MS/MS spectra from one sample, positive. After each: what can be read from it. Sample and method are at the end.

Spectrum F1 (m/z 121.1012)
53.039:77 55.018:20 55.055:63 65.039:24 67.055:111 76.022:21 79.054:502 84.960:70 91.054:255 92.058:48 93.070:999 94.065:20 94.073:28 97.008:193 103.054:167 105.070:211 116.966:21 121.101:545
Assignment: The ion is C9H13+. Confidence 1.00. Elutes at 3.3 min.
Assigned peaks: 53.039: C4H5+ (loss of C5H8); 55.055: C4H7+ (loss of C5H6); 67.055: C5H7+ (loss of C4H6); 79.054: C6H7+ (loss of C3H6); 91.054: C7H7+ (loss of C2H6); 93.070: C7H9+ (loss of C2H4); 105.070: C8H9+ (loss of CH4); 121.101: C9H13+ precursor

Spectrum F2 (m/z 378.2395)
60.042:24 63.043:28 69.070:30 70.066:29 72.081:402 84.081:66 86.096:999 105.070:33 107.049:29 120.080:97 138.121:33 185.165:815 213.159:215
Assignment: C20H32N3O4+; most likely C20H31N3O4 as [M+H]+. No structure assigned. Class: Polypeptides. Confidence 0.99. Elutes at 3.1 min.
Ranked candidates for C20H31N3O4 [M+H]+: Ile-Val-Phe, CCC(C)C(N)C(=O)NC(C(=O)NC(Cc1ccccc1)C(=O)O)C(C)C, p=44%; Leu-Val-Phe, CC(C)CC(N)C(=O)NC(C(=O)NC(Cc1ccccc1)C(=O)O)C(C)C, p=4%; Val-Ile-Phe, CCC(C)C(NC(=O)C(N)C(C)C)C(=O)NC(Cc1ccccc1)C(=O)O, p=3%; other, p=49%
Assigned peaks: 72.081: C4H10N+; 84.081: C5H10N+; 86.096: C5H12N+; 120.080: C8H10N+; 185.165: C10H21N2O+; 213.159: C11H21N2O2+

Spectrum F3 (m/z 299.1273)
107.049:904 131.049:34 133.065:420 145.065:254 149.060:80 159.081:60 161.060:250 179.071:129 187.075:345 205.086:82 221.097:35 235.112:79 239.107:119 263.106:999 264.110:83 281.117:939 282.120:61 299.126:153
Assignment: Putatively Enterolactone (C18H18O4, [M+H]+): O=C1OCC(Cc2cccc(O)c2)C1Cc1cccc(O)c1. (Lignans, neolignans and related compounds > Furanoid lignans). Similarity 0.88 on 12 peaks. Elutes at 3.3 min.
Assigned peaks: 107.049: C7H7O+ from *Cc1cccc(O)c1; 133.065: C9H9O+; 145.065: C10H9O+; 149.060: C9H9O2+; 159.081: C11H11O+; 161.060: C10H9O2+; 179.071: C10H11O3+; 187.075: C12H11O2+; 205.086: C12H13O3+ (loss of C6H6O); 235.112: C17H15O+ (loss of CH2O2 + H2O); 239.107: C16H15O2+ (loss of C2H4O2); 263.106: C18H15O2+ (loss of 2 H2O); 281.117: C18H17O3+ (loss of H2O); 299.126: C18H19O4+ precursor

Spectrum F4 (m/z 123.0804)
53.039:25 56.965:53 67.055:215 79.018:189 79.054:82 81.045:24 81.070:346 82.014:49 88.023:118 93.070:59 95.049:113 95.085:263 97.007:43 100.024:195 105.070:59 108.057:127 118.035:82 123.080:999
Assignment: C8H11O+; most likely C8H10O as [M+H]+. No structure assigned. Confidence 0.95. Elutes at 3.0 min.
Ranked candidates for C8H10O [M+H]+: 4-Ethylphenol, CCc1ccc(O)cc1, p=13%; 1-Phenylethanol, CC(O)c1ccccc1, p=5%; 2-Methylbenzyl alcohol, Cc1ccccc1CO, p=4%; 2,6-Xylenol, Cc1cccc(C)c1O, p=3%; other, p=75%
Assigned peaks: 53.039: C4H5+ (loss of C4H6O); 67.055: C5H7+ (loss of C3H4O); 79.018: C5H3O+ (loss of C3H8); 79.054: C6H7+ (loss of C2H4O); 81.070: C6H9+ (loss of C2H2O); 93.070: C7H9+ (loss of CH2O); 95.049: C6H7O+ (loss of C2H4); 95.085: C7H11+ (loss of CO); 105.070: C8H9+ (loss of H2O); 108.057: C7H8O+•; 123.080: C8H11O+ precursor

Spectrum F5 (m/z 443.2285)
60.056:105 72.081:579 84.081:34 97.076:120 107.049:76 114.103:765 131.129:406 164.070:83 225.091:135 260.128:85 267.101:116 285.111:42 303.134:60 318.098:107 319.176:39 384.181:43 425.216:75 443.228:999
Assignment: C23H31N4O5+; most likely C23H30N4O5 as [M+H]+. No structure assigned. Confidence 0.98. Elutes at 3.1 min.
Assigned peaks: 72.081: C4H10N+; 84.081: C5H10N+; 97.076: C5H9N2+; 107.049: C7H7O+; 114.103: C5H12N3+; 131.129: C5H15N4+; 164.070: C9H10NO2+; 225.091: C15H13O2+; 260.128: C15H18NO3+; 267.101: C17H15O3+; 285.111: C17H17O4+; 303.134: C16H19N2O4+; 319.176: C16H23N4O3+; 384.181: C22H26NO5+ (loss of CH5N3); 443.228: C23H31N4O5+ precursor

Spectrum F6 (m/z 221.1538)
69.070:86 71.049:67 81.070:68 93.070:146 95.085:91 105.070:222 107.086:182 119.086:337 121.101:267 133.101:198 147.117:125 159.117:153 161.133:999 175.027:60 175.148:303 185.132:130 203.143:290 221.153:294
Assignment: C14H21O2+; most likely C14H20O2 as [M+H]+. No structure assigned. Confidence 0.85. Elutes at 3.0 min.
Assigned peaks: 69.070: C5H9+; 71.049: C4H7O+; 81.070: C6H9+; 93.070: C7H9+; 95.085: C7H11+; 105.070: C8H9+; 107.086: C8H11+; 119.086: C9H11+; 121.101: C9H13+; 133.101: C10H13+ (loss of C4H8O2); 147.117: C11H15+ (loss of C3H6O2); 159.117: C12H15+ (loss of C2H6O2); 161.133: C12H17+ (loss of C2H4O2); 175.148: C13H19+ (loss of CH2O2); 185.132: C14H17+ (loss of 2 H2O); 203.143: C14H19O+ (loss of H2O); 221.153: C14H21O2+ precursor

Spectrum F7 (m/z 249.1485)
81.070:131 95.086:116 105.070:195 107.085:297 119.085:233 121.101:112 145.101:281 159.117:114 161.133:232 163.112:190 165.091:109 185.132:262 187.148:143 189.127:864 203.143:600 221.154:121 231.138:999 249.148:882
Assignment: The ion is C15H21O3+. Class: Prenol lipids. Confidence 1.00. Elutes at 3.0 min.
Assigned peaks: 81.070: C6H9+; 95.086: C7H11+; 105.070: C8H9+; 107.085: C8H11+; 119.085: C9H11+; 121.101: C9H13+; 145.101: C11H13+; 159.117: C12H15+ (loss of C3H6O3); 161.133: C12H17+ (loss of C3H4O3); 163.112: C11H15O+ (loss of C4H6O2); 165.091: C10H13O2+ (loss of C5H8O); 185.132: C14H17+ (loss of CH2O2 + H2O); 187.148: C14H19+ (loss of CH2O3); 189.127: C13H17O+ (loss of C2H4O2); 203.143: C14H19O+ (loss of CH2O2); 221.154: C14H21O2+ (loss of CO); 231.138: C15H19O2+ (loss of H2O); 249.148: C15H21O3+ precursor

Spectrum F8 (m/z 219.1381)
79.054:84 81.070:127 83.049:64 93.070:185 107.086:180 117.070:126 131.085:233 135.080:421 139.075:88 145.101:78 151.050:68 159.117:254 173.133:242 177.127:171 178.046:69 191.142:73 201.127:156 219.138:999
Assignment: The ion is C14H19O2+. Confidence 1.00. Elutes at 3.3 min.
Assigned peaks: 79.054: C6H7+; 81.070: C6H9+; 83.049: C5H7O+; 93.070: C7H9+; 107.086: C8H11+; 117.070: C9H9+; 131.085: C10H11+ (loss of C4H8O2); 135.080: C9H11O+ (loss of C5H8O); 139.075: C8H11O2+ (loss of C6H8); 145.101: C11H13+ (loss of C3H6O2); 159.117: C12H15+ (loss of C2H4O2); 173.133: C13H17+ (loss of CH2O2); 177.127: C12H17O+ (loss of C2H2O); 191.142: C13H19O+ (loss of CO); 201.127: C14H17O+ (loss of H2O); 219.138: C14H19O2+ precursor

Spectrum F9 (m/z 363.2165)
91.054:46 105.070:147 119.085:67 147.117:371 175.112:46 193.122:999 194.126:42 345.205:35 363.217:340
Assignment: C21H31O5+; most likely C21H30O5 as [M+H]+. No structure assigned. Confidence 0.73. Elutes at 3.1 min.
Assigned peaks: 91.054: C7H7+; 105.070: C8H9+; 119.085: C9H11+; 147.117: C11H15+; 175.112: C12H15O+; 193.122: C12H17O2+; 363.217: C21H31O5+ precursor

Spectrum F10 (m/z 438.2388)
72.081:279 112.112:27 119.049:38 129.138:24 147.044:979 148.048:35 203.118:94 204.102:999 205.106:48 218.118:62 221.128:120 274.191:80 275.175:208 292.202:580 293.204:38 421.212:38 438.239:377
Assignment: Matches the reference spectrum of Dicoumaroyl Spermidine. Formula C25H31N3O4, ion [M+H]+, structure O=C(C=Cc1ccc(O)cc1)NCCCCNCCCNC(=O)C=Cc1ccc(O)cc1. Compound class: Benzene and substituted derivatives. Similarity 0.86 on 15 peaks. Elutes at 3.0 min.
Assigned peaks: 72.081: C4H10N+; 119.049: C8H7O+ from *C=Cc1ccc(O)cc1; 129.138: C7H17N2+; 147.044: C9H7O2+ coumaroyl acylium; 203.118: C12H15N2O+; 204.102: C12H14NO2+ from *CCCNC(=O)C=Cc1ccc(O)cc1; 221.128: C12H17N2O2+ from *NCCCNC(=O)C=Cc1ccc(O)cc1; 274.191: C16H24N3O+; 275.175: C16H23N2O2+; 292.202: C16H26N3O2+; 421.212: C25H29N2O4+ (loss of NH3); 438.239: C25H32N3O4+ precursor

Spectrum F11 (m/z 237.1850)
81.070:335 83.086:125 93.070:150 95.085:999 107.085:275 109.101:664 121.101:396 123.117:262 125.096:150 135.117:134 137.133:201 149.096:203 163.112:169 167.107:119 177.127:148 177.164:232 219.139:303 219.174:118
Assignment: C15H25O2+; most likely C15H24O2 as [M+H]+. No structure assigned. Confidence 0.84. Elutes at 3.1 min.
Assigned peaks: 81.070: C6H9+; 83.086: C6H11+; 93.070: C7H9+; 95.085: C7H11+; 107.085: C8H11+; 109.101: C8H13+; 121.101: C9H13+; 123.117: C9H15+; 125.096: C8H13O+; 135.117: C10H15+; 137.133: C10H17+; 149.096: C10H13O+ (loss of C5H12O); 163.112: C11H15O+ (loss of C4H10O); 167.107: C10H15O2+ (loss of C5H10); 177.127: C12H17O+ (loss of C3H8O); 177.164: C13H21+ (loss of C2H4O2); 219.174: C15H23O+ (loss of H2O)

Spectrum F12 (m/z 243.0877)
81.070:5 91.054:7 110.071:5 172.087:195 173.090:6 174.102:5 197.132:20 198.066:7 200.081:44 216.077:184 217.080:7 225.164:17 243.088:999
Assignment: [M+H]+ of C12H10N4O2: lumichrome, Cc1cc2nc3[nH]c(=O)[nH]c(=O)c3nc2cc1C. Class: Pteridines and derivatives. Confidence 0.93. Elutes at 3.2 min.
Ranked candidates for C12H10N4O2 [M+H]+: lumichrome, Cc1cc2nc3[nH]c(=O)[nH]c(=O)c3nc2cc1C, p=93%; other, p=7%
Assigned peaks: 172.087: C10H10N3+ (loss of C2HNO2); 200.081: C11H10N3O+ (loss of HNCO); 216.077: C11H10N3O2+ (loss of HCN); 243.088: C12H11N4O2+ precursor

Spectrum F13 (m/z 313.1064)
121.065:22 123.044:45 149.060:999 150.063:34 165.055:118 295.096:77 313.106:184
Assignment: The ion is C18H17O5+. Confidence 1.00. Elutes at 3.0 min.
Assigned peaks: 123.044: C7H7O2+; 149.060: C9H9O2+; 165.055: C9H9O3+; 295.096: C18H15O4+ (loss of H2O); 313.106: C18H17O5+ precursor

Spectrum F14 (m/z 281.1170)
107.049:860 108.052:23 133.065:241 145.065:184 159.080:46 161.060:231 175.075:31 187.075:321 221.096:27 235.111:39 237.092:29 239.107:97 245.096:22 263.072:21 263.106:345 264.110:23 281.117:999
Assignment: The ion is C18H17O3+. Confidence 1.00. Elutes at 3.2 min.
Assigned peaks: 107.049: C7H7O+; 133.065: C9H9O+; 145.065: C10H9O+; 159.080: C11H11O+; 161.060: C10H9O2+; 187.075: C12H11O2+ (loss of C6H6O); 235.111: C17H15O+ (loss of CH2O2); 239.107: C16H15O2+ (loss of C2H2O); 263.106: C18H15O2+ (loss of H2O); 281.117: C18H17O3+ precursor

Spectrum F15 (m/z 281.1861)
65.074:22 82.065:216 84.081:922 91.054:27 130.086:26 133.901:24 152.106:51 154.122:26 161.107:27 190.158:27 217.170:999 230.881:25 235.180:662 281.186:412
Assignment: Best ion formula, uncertain: C15H25N2O3+. Confidence 0.62. Elutes at 3.0 min.
Assigned peaks: 82.065: C5H8N+; 84.081: C5H10N+; 152.106: C9H14NO+; 217.170: C14H21N2+ (loss of CH2O2 + H2O); 235.180: C14H23N2O+ (loss of CH2O2); 281.186: C15H25N2O3+ precursor

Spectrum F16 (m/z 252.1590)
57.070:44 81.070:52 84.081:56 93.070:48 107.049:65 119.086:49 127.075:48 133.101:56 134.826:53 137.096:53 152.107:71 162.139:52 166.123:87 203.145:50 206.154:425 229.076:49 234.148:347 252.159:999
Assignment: The ion is C14H22NO3+. Confidence 0.97. Elutes at 3.1 min.
Ranked candidates for C14H21NO3 [M+H]+: CN1CCC2C(C)(C)C(=O)C(C=O)CC2(C)C1=O, p=6%; CC(O)C1N=C2C(OC1=O)C1CCC2(C)C1(C)C, p=5%; other, p=89%
Assigned peaks: 57.070: C4H9+; 81.070: C6H9+; 84.081: C5H10N+; 93.070: C7H9+; 107.049: C7H7O+; 119.086: C9H11+; 127.075: C7H11O2+; 133.101: C10H13+; 137.096: C9H13O+; 152.107: C9H14NO+; 162.139: C12H18+•; 166.123: C10H16NO+ (loss of C4H6O2); 206.154: C13H20NO+ (loss of CH2O2); 234.148: C14H20NO2+ (loss of H2O); 252.159: C14H22NO3+ precursor

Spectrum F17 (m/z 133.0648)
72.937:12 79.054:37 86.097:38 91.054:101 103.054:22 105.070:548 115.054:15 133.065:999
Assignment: The ion is C9H9O+. Confidence 1.00. Elutes at 3.2 min.
Assigned peaks: 79.054: C6H7+ (loss of C3H2O); 91.054: C7H7+ (loss of C2H2O); 105.070: C8H9+ (loss of CO); 133.065: C9H9O+ precursor

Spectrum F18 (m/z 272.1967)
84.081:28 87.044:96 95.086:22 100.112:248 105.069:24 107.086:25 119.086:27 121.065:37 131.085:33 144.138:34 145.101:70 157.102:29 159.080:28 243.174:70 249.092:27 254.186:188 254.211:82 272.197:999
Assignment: Best ion formula, uncertain: C13H26N3O3+. Confidence 0.82. Elutes at 3.2 min.
Assigned peaks: 84.081: C5H10N+; 87.044: C4H7O2+; 95.086: C7H11+; 100.112: C6H14N+; 105.069: C8H9+; 107.086: C8H11+; 119.086: C9H11+; 121.065: C8H9O+; 131.085: C10H11+; 144.138: C8H18NO+; 145.101: C11H13+; 157.102: C12H13+; 254.186: C13H24N3O2+ (loss of H2O); 272.197: C13H26N3O3+ precursor

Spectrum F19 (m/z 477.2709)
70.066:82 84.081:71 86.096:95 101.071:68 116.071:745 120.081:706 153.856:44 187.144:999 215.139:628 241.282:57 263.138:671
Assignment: C24H37N4O6+; most likely C24H36N4O6 as [M+H]+. No structure assigned. Class: Polypeptides. Confidence 0.98. Elutes at 3.1 min.
Ranked candidates for C24H36N4O6 [M+H]+: CCC(C)C(NC(=O)C(N)C(C)O)C(=O)NC(Cc1ccccc1)C(=O)N1CCCC1C(=O)O (in silico), p=19%; CC(C)CC(NC(=O)C(N)C(C)O)C(=O)NC(Cc1ccccc1)C(=O)N1CCCC1C(=O)O (in silico), p=3%; other, p=78%
Assigned peaks: 70.066: C4H8N+; 84.081: C5H10N+; 86.096: C5H12N+; 101.071: C4H9N2O+; 116.071: C5H10NO2+; 120.081: C8H10N+; 187.144: C9H19N2O2+; 215.139: C10H19N2O3+; 263.138: C14H19N2O3+

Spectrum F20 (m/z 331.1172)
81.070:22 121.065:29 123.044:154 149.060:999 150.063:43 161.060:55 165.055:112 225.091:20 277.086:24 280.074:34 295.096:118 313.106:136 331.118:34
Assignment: C18H19O6+; most likely C18H18O6 as [M+H]+. No structure assigned. Class: Furanoid lignans. Confidence 0.99. Elutes at 3.0 min.
Ranked candidates for C18H18O6 [M+H]+: 3,4-bis[(3,4-dihydroxyphenyl)methyl]oxolan-2-one, O=C1OCC(Cc2ccc(O)c(O)c2)C1Cc1ccc(O)c(O)c1, p=13%; O=C1OCC(Cc2cc(O)cc(O)c2)C1Cc1cc(O)cc(O)c1 (in silico), p=6%; other, p=81%
Assigned peaks: 123.044: C7H7O2+; 149.060: C9H9O2+; 161.060: C10H9O2+; 165.055: C9H9O3+; 295.096: C18H15O4+ (loss of 2 H2O); 313.106: C18H17O5+ (loss of H2O); 331.118: C18H19O6+ precursor

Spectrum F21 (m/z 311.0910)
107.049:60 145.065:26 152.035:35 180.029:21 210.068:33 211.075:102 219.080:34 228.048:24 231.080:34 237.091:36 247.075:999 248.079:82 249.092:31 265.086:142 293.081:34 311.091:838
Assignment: C18H15O5+; most likely C18H14O5 as [M+H]+. No structure assigned. Confidence 0.97. Elutes at 3.2 min.
Assigned peaks: 107.049: C7H7O+; 211.075: C14H11O2+; 247.075: C17H11O2+ (loss of CH2O2 + H2O); 265.086: C17H13O3+ (loss of CH2O2); 311.091: C18H15O5+ precursor

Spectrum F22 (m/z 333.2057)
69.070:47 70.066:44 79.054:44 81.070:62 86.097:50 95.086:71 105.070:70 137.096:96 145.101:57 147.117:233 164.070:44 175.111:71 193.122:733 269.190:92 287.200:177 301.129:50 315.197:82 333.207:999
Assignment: The ion is C20H29O4+. Confidence 1.00. Elutes at 3.2 min.
Assigned peaks: 69.070: C5H9+; 79.054: C6H7+; 81.070: C6H9+; 95.086: C7H11+; 105.070: C8H9+; 137.096: C9H13O+; 145.101: C11H13+; 147.117: C11H15+; 175.111: C12H15O+; 193.122: C12H17O2+; 269.190: C19H25O+ (loss of CH2O2 + H2O); 287.200: C19H27O2+ (loss of CH2O2); 315.197: C20H27O3+ (loss of H2O); 333.207: C20H29O4+ precursor

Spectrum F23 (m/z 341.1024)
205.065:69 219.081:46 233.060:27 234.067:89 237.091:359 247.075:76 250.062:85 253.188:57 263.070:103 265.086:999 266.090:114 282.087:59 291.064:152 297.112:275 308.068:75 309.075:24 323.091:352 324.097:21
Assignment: C19H17O6+; most likely C19H16O6 as [M+H]+. No structure assigned. Confidence 0.97. Elutes at 3.1 min.
Assigned peaks: 205.065: C15H9O+; 219.081: C16H11O+; 237.091: C16H13O2+; 247.075: C17H11O2+ (loss of C2H6O4); 263.070: C17H11O3+ (loss of C2H6O3); 265.086: C17H13O3+ (loss of C2H4O3); 291.064: C18H11O4+ (loss of CH6O2); 297.112: C18H17O4+ (loss of CO2); 323.091: C19H15O5+ (loss of H2O)

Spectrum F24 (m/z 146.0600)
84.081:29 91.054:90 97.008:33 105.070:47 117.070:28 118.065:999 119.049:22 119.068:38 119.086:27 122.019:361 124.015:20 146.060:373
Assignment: The ion is C9H8NO+. Class: Indoles and derivatives. Confidence 1.00. Elutes at 3.0 min.
Assigned peaks: 91.054: C7H7+ (loss of C2HNO); 118.065: C8H8N+ (loss of CO); 146.060: C9H8NO+ precursor

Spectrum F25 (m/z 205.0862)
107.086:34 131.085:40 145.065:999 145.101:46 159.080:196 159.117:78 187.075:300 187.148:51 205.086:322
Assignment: The ion is C12H13O3+. Confidence 1.00. Elutes at 3.3 min.
Assigned peaks: 131.085: C10H11+ (loss of C2H2O3); 145.065: C10H9O+ (loss of C2H4O2); 159.080: C11H11O+ (loss of CH2O2); 187.075: C12H11O2+ (loss of H2O); 205.086: C12H13O3+ precursor

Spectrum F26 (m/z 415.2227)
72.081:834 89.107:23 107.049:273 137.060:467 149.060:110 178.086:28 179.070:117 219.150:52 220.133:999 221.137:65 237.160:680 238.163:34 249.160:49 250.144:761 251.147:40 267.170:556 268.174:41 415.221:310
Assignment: C23H31N2O5+; most likely C23H30N2O5 as [M+H]+. No structure assigned. Class: Phenols. Confidence 0.98. Elutes at 3.3 min.
Ranked candidates for C23H30N2O5 [M+H]+: COc1cc(CCC(=O)NCCCCNC(=O)CCc2ccc(O)cc2)ccc1O (in silico), p=20%; other, p=80%
Assigned peaks: 72.081: C4H10N+; 107.049: C7H7O+; 137.060: C8H9O2+; 149.060: C9H9O2+; 179.070: C10H11O3+; 219.150: C13H19N2O+; 220.133: C13H18NO2+; 237.160: C13H21N2O2+; 249.160: C14H21N2O2+; 250.144: C14H20NO3+; 267.170: C14H23N2O3+; 415.221: C23H31N2O5+ precursor

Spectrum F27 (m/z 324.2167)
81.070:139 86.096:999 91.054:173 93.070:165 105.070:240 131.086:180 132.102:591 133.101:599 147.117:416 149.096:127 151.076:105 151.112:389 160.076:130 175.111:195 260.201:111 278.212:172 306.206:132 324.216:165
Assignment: Level 2: JA-L-Ile | C18H29NO4 | [M+H]+ | CCC=CCC1C(=O)CCC1CC(=O)NC(C(=O)O)C(C)CC Stereochemistry is not determined. Class: Organic acids and derivatives / Carboxylic acids and derivatives. Elutes at 3.3 min.
Assigned peaks: 81.070: C6H9+; 86.096: C5H12N+; 91.054: C7H7+; 93.070: C7H9+; 105.070: C8H9+; 131.086: C10H11+; 132.102: C6H14NO2+; 133.101: C10H13+; 147.117: C11H15+; 149.096: C10H13O+; 151.112: C10H15O+; 175.111: C12H15O+; 260.201: C17H26NO+ (loss of CH2O2 + H2O); 278.212: C17H28NO2+ (loss of CH2O2); 306.206: C18H28NO3+ (loss of H2O); 324.216: C18H30NO4+ precursor

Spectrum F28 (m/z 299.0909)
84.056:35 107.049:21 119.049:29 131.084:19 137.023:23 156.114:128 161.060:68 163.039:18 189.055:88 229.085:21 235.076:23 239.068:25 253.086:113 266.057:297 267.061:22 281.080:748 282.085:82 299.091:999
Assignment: C17H15O5+; most likely C17H14O5 as [M+H]+. No structure assigned. Confidence 0.89. Elutes at 3.2 min.
Assigned peaks: 161.060: C10H9O2+; 189.055: C11H9O3+; 253.086: C16H13O3+ (loss of CH2O2); 266.057: C16H10O4+•; 281.080: C17H13O4+ (loss of H2O); 299.091: C17H15O5+ precursor

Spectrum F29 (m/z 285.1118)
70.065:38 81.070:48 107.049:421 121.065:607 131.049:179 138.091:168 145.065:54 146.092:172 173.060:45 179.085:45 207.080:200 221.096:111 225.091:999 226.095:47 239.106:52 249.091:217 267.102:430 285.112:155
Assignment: The ion is C17H17O4+. Confidence 1.00. Elutes at 3.3 min.
Assigned peaks: 81.070: C6H9+; 107.049: C7H7O+; 121.065: C8H9O+; 131.049: C9H7O+; 145.065: C10H9O+; 173.060: C11H9O2+; 179.085: C14H11+; 207.080: C15H11O+ (loss of C2H6O3); 221.096: C16H13O+ (loss of CH2O2 + H2O); 225.091: C15H13O2+ (loss of C2H4O2); 239.106: C16H15O2+ (loss of CH2O2); 249.091: C17H13O2+ (loss of 2 H2O); 267.102: C17H15O3+ (loss of H2O); 285.112: C17H17O4+ precursor

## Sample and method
Organism or sample type: Mus musculus
Mass spectrometer: Q Exactive
Material: stool
Extract: methanol-water (1:1)
Sleep: sleep deprivation
Method: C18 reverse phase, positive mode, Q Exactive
Strain: C57BL/6N
Treatment: BBS (control)
Time: pre sleep deprivation
Latitude and longitude as deposited: 42.06 N, 87.67 W
Study: ONR Primary - Stool
Keywords: sleep, GNPS, ONR, Stool, Metabolomics
